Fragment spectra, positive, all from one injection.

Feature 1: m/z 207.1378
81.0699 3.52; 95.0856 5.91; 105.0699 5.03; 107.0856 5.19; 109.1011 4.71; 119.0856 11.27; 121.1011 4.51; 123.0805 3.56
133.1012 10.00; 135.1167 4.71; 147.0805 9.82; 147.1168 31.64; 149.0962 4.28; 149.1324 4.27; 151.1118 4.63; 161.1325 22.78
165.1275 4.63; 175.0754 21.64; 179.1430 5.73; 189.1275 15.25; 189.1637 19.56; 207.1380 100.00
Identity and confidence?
Ion formula C13H19O2+; adduct and structure open. RT 17.2 min.
Peak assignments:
m/z 81.0699 C6H9+
m/z 95.0856 C7H11+
m/z 105.0699 C8H9+
m/z 107.0856 C8H11+
m/z 109.1011 C8H13+
m/z 119.0856 C9H11+
m/z 121.1011 C9H13+
m/z 123.0805 C8H11O+
m/z 133.1012 C10H13+
m/z 135.1167 C10H15+
m/z 147.0805 C10H11O+
m/z 147.1168 C11H15+
m/z 149.0962 C10H13O+
m/z 149.1324 C11H17+
m/z 151.1118 C10H15O+
m/z 161.1325 C12H17+
m/z 165.1275 C11H17O+
m/z 179.1430 C12H19O+
m/z 189.1275 C13H17O+
m/z 207.1380 C13H19O2+ (precursor)

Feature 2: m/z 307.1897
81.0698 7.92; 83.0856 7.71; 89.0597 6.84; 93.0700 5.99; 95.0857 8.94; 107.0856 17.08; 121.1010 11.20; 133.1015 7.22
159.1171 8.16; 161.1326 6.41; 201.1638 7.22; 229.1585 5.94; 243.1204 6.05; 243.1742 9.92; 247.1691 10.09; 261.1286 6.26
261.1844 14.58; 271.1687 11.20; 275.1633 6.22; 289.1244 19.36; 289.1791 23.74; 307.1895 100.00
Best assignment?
Ion formula C18H27O4+; adduct and structure open. RT 17.2 min.
Peak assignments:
m/z 81.0698 C6H9+
m/z 83.0856 C6H11+
m/z 93.0700 C7H9+
m/z 95.0857 C7H11+
m/z 107.0856 C8H11+
m/z 121.1010 C9H13+
m/z 133.1015 C10H13+
m/z 159.1171 C12H15+
m/z 161.1326 C12H17+
m/z 201.1638 C15H21+
m/z 229.1585 C16H21O+
m/z 243.1742 C17H23O+
m/z 247.1691 C16H23O2+
m/z 261.1844 C17H25O2+
m/z 271.1687 C18H23O2+
m/z 275.1633 C17H23O3+
m/z 289.1791 C18H25O3+
m/z 307.1895 C18H27O4+ (precursor)

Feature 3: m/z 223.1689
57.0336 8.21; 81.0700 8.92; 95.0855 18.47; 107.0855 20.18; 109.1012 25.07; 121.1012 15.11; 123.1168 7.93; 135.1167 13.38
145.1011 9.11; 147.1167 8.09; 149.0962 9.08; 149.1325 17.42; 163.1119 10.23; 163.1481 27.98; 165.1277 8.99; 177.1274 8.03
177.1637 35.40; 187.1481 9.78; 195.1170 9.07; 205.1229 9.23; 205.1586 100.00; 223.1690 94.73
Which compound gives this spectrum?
Ion formula C14H23O2+; adduct and structure open. RT 17.2 min.
Peak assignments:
m/z 57.0336 C3H5O+
m/z 81.0700 C6H9+
m/z 95.0855 C7H11+
m/z 107.0855 C8H11+
m/z 109.1012 C8H13+
m/z 121.1012 C9H13+
m/z 123.1168 C9H15+
m/z 135.1167 C10H15+
m/z 145.1011 C11H13+
m/z 147.1167 C11H15+
m/z 149.0962 C10H13O+
m/z 149.1325 C11H17+
m/z 163.1119 C11H15O+
m/z 163.1481 C12H19+
m/z 165.1277 C11H17O+
m/z 177.1274 C12H17O+
m/z 177.1637 C13H21+
m/z 187.1481 C14H19+
m/z 205.1586 C14H21O+
m/z 223.1690 C14H23O2+ (precursor)

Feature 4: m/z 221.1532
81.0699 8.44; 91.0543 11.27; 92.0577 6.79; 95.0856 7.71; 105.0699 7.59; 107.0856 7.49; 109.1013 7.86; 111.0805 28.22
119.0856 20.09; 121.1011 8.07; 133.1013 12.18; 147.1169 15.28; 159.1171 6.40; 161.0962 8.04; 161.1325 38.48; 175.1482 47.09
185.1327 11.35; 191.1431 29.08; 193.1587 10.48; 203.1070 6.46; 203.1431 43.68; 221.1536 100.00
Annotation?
Ion formula C14H21O2+; adduct and structure open. RT 17.2 min.
Peak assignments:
m/z 81.0699 C6H9+
m/z 91.0543 C7H7+
m/z 95.0856 C7H11+
m/z 105.0699 C8H9+
m/z 107.0856 C8H11+
m/z 109.1013 C8H13+
m/z 111.0805 C7H11O+
m/z 119.0856 C9H11+
m/z 121.1011 C9H13+
m/z 133.1013 C10H13+
m/z 147.1169 C11H15+
m/z 159.1171 C12H15+
m/z 161.0962 C11H13O+
m/z 161.1325 C12H17+
m/z 175.1482 C13H19+
m/z 185.1327 C14H17+
m/z 191.1431 C13H19O+
m/z 193.1587 C13H21O+
m/z 203.1431 C14H19O+
m/z 221.1536 C14H21O2+ (precursor)

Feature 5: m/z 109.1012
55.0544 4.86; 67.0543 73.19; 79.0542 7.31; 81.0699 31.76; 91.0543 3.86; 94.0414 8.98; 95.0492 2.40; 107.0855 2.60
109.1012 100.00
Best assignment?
Ion formula C8H13+; adduct and structure open. RT 17.2 min.
Peak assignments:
m/z 55.0544 C4H7+
m/z 67.0543 C5H7+
m/z 79.0542 C6H7+
m/z 81.0699 C6H9+
m/z 109.1012 C8H13+ (precursor)

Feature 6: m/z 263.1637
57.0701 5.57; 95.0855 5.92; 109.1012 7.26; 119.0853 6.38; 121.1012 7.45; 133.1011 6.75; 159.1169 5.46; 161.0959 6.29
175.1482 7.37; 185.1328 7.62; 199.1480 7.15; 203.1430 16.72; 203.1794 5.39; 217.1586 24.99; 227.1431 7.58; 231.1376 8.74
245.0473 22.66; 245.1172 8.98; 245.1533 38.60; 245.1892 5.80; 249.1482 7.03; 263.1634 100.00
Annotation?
Ion formula C16H23O3+; adduct and structure open. RT 17.2 min.
Peak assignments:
m/z 57.0701 C4H9+
m/z 95.0855 C7H11+
m/z 109.1012 C8H13+
m/z 119.0853 C9H11+
m/z 121.1012 C9H13+
m/z 133.1011 C10H13+
m/z 159.1169 C12H15+
m/z 161.0959 C11H13O+
m/z 175.1482 C13H19+
m/z 185.1328 C14H17+
m/z 199.1480 C15H19+
m/z 203.1430 C14H19O+
m/z 217.1586 C15H21O+
m/z 227.1431 C16H19O+
m/z 231.1376 C15H19O2+
m/z 245.1533 C16H21O2+
m/z 249.1482 C15H21O3+
m/z 263.1634 C16H23O3+ (precursor)

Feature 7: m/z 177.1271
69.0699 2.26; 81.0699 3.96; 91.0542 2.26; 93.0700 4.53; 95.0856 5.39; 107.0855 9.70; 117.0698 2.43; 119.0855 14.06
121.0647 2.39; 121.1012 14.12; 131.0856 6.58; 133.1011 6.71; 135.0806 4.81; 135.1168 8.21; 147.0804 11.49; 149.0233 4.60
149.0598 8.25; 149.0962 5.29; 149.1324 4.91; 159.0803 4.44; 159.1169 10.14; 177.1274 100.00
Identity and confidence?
Ion formula C12H17O+; adduct and structure open. RT 17.3 min.
Peak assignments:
m/z 69.0699 C5H9+
m/z 81.0699 C6H9+
m/z 91.0542 C7H7+
m/z 93.0700 C7H9+
m/z 95.0856 C7H11+
m/z 107.0855 C8H11+
m/z 117.0698 C9H9+
m/z 119.0855 C9H11+
m/z 121.0647 C8H9O+
m/z 121.1012 C9H13+
m/z 131.0856 C10H11+
m/z 133.1011 C10H13+
m/z 135.0806 C9H11O+
m/z 135.1168 C10H15+
m/z 147.0804 C10H11O+
m/z 149.0962 C10H13O+
m/z 149.1324 C11H17+
m/z 159.1169 C12H15+
m/z 177.1274 C12H17O+ (precursor)

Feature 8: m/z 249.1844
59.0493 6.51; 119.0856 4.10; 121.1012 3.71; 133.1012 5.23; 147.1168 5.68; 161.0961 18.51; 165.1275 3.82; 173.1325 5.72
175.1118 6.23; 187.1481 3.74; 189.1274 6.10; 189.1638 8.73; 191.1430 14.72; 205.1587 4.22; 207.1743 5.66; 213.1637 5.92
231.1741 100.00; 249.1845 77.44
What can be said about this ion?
Likely formula C16H24O2 ([M+H]+, ion C16H25O2+). RT 17.3 min.
Peak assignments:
m/z 59.0493 C3H7O+
m/z 119.0856 C9H11+
m/z 133.1012 C10H13+
m/z 147.1168 C11H15+
m/z 161.0961 C11H13O+
m/z 173.1325 C13H17+
m/z 175.1118 C12H15O+
m/z 189.1274 C13H17O+
m/z 189.1638 C14H21+
m/z 191.1430 C13H19O+
m/z 205.1587 C14H21O+
m/z 207.1743 C14H23O+
m/z 213.1637 C16H21+
m/z 231.1741 C16H23O+
m/z 249.1845 C16H25O2+ (precursor)

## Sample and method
Instrument: Q Exactive HF
Study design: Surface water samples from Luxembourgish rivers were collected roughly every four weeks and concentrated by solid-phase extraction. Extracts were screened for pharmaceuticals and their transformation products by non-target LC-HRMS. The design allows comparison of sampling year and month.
Method: LC-HRMS Q Exactive HF, positive mode
Extract: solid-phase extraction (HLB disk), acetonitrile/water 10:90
Material: river surface water
Setting: river, Luxembourg monitoring
Study: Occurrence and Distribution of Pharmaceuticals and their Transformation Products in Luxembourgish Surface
